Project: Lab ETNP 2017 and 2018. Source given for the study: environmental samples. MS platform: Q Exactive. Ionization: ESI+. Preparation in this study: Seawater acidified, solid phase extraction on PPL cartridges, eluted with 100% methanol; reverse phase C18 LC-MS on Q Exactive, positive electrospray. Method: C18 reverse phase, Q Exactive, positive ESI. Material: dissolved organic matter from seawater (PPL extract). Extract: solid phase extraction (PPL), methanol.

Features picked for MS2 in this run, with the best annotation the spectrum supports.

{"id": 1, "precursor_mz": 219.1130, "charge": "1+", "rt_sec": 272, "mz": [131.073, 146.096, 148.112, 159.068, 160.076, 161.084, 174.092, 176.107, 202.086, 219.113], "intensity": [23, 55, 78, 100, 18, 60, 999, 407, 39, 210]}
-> C12H15N2O2+; most likely C12H14N2O2 as [M+H]+. No structure assigned. Likely class: Indoles and derivatives.

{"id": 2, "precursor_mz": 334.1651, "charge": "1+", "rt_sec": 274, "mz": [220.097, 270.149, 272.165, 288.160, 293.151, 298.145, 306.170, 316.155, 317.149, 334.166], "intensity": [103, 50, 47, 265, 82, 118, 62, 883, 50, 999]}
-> C18H24NO5+; most likely C18H23NO5 as [M+H]+. No structure assigned.

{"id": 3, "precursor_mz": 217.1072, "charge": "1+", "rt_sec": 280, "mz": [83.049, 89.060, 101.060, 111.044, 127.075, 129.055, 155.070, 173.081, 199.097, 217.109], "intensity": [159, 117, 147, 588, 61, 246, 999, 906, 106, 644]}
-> No confident match or formula.

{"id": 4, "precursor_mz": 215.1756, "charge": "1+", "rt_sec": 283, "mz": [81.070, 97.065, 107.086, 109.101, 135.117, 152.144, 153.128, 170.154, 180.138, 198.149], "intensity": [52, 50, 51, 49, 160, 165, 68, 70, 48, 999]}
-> C11H23N2O2+; most likely C11H22N2O2 as [M+H]+. No structure assigned.

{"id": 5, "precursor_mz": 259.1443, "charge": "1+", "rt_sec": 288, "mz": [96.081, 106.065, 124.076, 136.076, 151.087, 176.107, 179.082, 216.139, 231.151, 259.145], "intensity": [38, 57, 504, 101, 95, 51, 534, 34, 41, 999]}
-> Peaks explained: 179.082 C9H11N2O2+, 176.107 C11H14NO+, 151.087 C8H11N2O+, 136.076 C8H10NO+, 124.076 C7H10NO+, 106.065 C7H8N+. Composition C15H19N2O2+; not identified further.

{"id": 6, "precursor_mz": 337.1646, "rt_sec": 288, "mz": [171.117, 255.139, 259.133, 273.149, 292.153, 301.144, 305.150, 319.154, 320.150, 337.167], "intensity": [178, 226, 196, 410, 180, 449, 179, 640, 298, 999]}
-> Unknown.

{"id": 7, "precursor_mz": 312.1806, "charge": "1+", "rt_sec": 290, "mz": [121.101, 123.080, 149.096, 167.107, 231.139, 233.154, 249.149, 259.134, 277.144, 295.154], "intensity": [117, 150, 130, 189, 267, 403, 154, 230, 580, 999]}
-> No annotation.

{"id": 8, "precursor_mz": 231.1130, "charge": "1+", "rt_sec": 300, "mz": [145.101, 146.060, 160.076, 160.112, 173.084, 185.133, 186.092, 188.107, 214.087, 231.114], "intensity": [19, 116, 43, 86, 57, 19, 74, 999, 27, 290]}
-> Fragment formulas: 188.107 C12H14NO+, 186.092 C12H12NO+, 160.112 C11H14N+, 146.060 C9H8NO+. C13H15N2O2+; most likely C13H14N2O2 as [M+H]+. No structure assigned.

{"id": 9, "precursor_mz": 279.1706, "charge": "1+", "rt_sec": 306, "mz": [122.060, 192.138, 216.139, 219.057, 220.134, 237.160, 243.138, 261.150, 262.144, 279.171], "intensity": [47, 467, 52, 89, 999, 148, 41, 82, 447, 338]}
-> Composition C15H23N2O3+; not identified further.

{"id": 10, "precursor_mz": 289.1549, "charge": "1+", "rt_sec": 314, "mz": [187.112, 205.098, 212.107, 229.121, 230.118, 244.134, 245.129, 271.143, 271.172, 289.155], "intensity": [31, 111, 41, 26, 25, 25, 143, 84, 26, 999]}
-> Composition C16H21N2O3+; not identified further.

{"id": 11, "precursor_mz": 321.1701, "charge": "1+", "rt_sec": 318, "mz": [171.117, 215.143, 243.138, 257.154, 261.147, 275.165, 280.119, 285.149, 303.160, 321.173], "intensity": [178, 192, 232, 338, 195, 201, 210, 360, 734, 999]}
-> Unassigned.

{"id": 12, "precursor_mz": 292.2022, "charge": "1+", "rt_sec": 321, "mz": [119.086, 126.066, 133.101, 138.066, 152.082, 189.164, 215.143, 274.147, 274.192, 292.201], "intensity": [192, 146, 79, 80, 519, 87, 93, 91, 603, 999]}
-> Fragments: 274.192 C16H24N3O+, 152.082 C7H10N3O+, 119.086 C9H11+. Composition C16H26N3O2+; not identified further.

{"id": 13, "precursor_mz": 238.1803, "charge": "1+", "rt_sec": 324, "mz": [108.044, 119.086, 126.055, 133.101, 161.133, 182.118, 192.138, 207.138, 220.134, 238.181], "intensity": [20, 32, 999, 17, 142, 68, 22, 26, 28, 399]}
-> Composition C14H24NO2+; not identified further.

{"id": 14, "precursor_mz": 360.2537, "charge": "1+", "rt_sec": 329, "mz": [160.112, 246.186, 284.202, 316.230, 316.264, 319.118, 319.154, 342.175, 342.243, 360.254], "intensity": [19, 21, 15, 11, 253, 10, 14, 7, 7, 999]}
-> Fragments: 316.264 C21H34NO+, 246.186 C16H24NO+. Composition C22H34NO3+; not identified further.

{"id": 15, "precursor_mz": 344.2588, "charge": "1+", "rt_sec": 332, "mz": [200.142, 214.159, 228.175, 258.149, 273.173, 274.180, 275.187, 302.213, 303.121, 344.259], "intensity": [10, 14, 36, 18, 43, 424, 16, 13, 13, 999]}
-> Composition C22H34NO2+; not identified further.

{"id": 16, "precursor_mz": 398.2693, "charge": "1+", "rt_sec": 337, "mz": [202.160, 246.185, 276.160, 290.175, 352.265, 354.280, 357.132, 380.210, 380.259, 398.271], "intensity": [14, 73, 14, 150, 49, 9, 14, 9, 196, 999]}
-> Main product ions: 380.259 C25H34NO2+, 352.265 C24H34NO+, 290.175 C17H24NO3+, 246.185 C16H24NO+. Composition C25H36NO3+; not identified further.

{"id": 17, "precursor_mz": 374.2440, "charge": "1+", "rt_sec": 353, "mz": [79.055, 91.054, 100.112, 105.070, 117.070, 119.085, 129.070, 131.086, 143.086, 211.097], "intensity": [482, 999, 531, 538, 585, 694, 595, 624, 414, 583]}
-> No annotation.

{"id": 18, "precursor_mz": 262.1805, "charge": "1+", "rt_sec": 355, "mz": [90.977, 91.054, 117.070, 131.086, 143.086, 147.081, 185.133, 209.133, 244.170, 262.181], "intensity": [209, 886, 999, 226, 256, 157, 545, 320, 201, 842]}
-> Main product ions: 209.133 C16H17+, 185.133 C14H17+, 117.070 C9H9+, 91.054 C7H7+. Composition C16H24NO2+; not identified further.

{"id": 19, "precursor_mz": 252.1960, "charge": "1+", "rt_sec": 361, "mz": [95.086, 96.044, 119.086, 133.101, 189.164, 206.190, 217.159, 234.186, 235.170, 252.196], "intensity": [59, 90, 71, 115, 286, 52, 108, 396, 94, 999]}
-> Composition C15H26NO2+; not identified further.

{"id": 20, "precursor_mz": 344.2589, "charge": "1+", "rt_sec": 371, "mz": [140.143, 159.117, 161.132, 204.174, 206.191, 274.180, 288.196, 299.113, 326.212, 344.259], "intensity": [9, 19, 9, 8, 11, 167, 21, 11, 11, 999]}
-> Composition C22H34NO2+; not identified further.

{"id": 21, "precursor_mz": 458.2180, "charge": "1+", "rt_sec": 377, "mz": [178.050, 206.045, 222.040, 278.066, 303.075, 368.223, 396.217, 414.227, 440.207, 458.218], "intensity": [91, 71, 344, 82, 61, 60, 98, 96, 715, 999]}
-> C25H32NO7+; most likely C25H31NO7 as [M+H]+. No structure assigned.
Chance of each structure for C25H31NO7 [M+H]+: Thallusin, CC1(C)CCCC2(C)C1CCC1(C)OC(C(=O)O)=C(c3ccc(C(=O)O)nc3C(=O)O)CC12: 0.34 | something else: 0.66

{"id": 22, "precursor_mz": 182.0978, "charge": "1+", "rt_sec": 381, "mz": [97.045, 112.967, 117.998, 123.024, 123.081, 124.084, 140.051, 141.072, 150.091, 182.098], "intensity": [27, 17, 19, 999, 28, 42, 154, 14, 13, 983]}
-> Assigned ions: 140.051 C7H7FNO+, 123.024 C7H4FO+. C10H13FNO+; most likely C10H12FNO as [M+H]+. No structure assigned.
Chance of each structure for C10H12FNO [M+H]+: 2-fluoro-N-propylbenzamide, CCCNC(=O)c1ccccc1F: 0.30 | 4-fluoro-N-propylbenzamide, CCCNC(=O)c1ccc(F)cc1: 0.10 | something else: 0.60

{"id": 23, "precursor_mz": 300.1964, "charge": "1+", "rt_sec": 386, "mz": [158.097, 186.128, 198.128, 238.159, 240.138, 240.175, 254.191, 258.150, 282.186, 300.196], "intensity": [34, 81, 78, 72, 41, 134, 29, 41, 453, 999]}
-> Main product ions: 282.186 C19H24NO+, 240.175 C17H22N+, 198.128 C14H16N+, 186.128 C13H16N+. C19H26NO2+; most likely C19H25NO2 as [M+H]+. No structure assigned.

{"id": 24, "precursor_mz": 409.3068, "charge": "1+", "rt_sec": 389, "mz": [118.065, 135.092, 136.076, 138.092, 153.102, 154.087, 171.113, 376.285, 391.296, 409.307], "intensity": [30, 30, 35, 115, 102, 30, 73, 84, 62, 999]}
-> Fragments: 153.102 C8H13N2O+, 138.092 C8H12NO+. Composition C23H41N2O4+; not identified further.

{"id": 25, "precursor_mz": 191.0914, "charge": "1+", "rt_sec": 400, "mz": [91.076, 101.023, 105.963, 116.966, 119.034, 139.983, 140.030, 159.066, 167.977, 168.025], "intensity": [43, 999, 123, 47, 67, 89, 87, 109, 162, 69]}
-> C8H15O5+; most likely C8H14O5 as [M+H]+. No structure assigned.
Chance of each structure for C8H14O5 [M+H]+: 4-(3-methoxypropoxy)-4-oxobutanoic acid, COCCCOC(=O)CCC(=O)O: 0.49 | 4-(2-methoxypropoxy)-4-oxobutanoic acid, COC(C)COC(=O)CCC(=O)O: 0.07 | 4-(4-hydroxybutoxy)-4-oxobutanoic acid, O=C(O)CCC(=O)OCCCCO: 0.06 | something else: 0.38

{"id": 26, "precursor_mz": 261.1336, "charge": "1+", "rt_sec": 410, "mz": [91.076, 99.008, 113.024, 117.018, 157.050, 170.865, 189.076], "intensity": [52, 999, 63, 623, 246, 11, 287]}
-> Composition C12H21O6+; not identified further.

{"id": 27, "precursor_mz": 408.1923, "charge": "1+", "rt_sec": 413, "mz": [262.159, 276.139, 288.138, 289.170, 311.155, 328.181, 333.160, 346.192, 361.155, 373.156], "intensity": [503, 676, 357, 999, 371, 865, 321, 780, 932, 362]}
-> C23H26N3O4+; most likely C23H25N3O4 as [M+H]+. No structure assigned.

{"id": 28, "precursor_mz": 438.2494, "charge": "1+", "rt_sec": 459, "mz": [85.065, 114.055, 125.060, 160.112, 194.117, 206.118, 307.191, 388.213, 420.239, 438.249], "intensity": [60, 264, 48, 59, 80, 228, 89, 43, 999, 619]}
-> Peaks explained: 420.239 C23H34NO6+, 307.191 C18H27O4+, 206.118 C12H16NO2+, 194.117 C11H16NO2+, 114.055 C5H8NO2+, 85.065 C5H9O+. Composition C23H36NO7+; not identified further.

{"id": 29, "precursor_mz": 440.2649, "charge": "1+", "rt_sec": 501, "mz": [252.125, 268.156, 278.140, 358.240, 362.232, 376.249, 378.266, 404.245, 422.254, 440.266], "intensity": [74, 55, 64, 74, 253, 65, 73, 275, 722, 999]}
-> Precursor ion composition C23H38NO7+; no structure assigned.

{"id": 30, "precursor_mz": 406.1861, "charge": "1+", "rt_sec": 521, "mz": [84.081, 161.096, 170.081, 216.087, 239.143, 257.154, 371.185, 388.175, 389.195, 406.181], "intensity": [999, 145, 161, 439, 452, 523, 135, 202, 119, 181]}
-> C21H28NO7+; most likely C21H27NO7 as [M+H]+. No structure assigned.

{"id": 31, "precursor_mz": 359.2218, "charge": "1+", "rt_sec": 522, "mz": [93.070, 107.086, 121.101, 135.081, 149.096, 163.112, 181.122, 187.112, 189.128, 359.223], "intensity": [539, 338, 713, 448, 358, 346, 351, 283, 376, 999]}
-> Composition C22H31O4+; not identified further.

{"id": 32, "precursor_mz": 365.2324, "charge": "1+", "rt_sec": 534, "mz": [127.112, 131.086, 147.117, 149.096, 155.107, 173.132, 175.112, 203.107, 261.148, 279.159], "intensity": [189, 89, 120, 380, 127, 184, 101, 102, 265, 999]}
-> Main product ions: 279.159 C16H23O4+, 149.096 C10H13O+. Composition C21H33O5+; not identified further.

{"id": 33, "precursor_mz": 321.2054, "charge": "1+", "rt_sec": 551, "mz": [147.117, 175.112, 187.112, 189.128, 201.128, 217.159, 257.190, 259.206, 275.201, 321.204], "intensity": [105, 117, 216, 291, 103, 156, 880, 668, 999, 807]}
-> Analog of 11a-Hydroxy-4,4,9-trimethyl-9-vinyl-1,2,3,4,9,10,11,11a-octahydrodibenzo[c,e]oxepine-5,7-dione (C=CC1(C)C=C2C(=O)OC(=O)C3=C(CCCC3(C)C)C2(O)CC1); mass difference +4.0313, +H4. Likely C19H28O4, observed as [M+H]+. Treat the relationship as a lead only.

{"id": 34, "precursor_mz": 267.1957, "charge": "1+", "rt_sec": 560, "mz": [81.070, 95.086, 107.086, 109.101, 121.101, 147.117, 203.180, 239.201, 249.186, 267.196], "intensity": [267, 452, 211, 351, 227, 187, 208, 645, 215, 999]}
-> Composition C16H27O3+; not identified further.

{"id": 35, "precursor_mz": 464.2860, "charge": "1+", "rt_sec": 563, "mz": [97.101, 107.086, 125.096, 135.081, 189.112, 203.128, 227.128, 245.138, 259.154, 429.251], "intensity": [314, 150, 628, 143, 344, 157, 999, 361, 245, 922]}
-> C22H42NO9+; most likely C22H38O9 as [M+NH4]+. No structure assigned.
Chance of each structure for C22H38O9 [M+NH4]+: COC(=O)CCCCCCCC(=O)OCC(O)COC(=O)CCCCCCCC(=O)O (in silico): 0.05 | COC(=O)CCCCCCCC(=O)OC(CO)COC(=O)CCCCCCCC(=O)O (in silico): 0.04 | COC(=O)CCCCCCCC(=O)OCC(CO)OC(=O)CCCCCCCC(=O)O (in silico): 0.04 | something else: 0.87

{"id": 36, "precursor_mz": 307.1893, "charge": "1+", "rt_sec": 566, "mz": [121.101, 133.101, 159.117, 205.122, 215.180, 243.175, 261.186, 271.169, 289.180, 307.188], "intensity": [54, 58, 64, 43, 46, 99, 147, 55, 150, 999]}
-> Not annotated.

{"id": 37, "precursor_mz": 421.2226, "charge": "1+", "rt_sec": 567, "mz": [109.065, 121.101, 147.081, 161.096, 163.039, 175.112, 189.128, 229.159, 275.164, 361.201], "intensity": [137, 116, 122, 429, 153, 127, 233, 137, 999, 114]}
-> Fragments: 275.164 C17H23O3+, 161.096 C11H13O+. Composition C23H33O7+; not identified further.

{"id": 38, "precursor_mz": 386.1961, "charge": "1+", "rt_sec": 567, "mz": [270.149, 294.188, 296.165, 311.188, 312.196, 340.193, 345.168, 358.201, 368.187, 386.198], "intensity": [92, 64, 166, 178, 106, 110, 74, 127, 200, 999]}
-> Composition C22H28NO5+; not identified further.
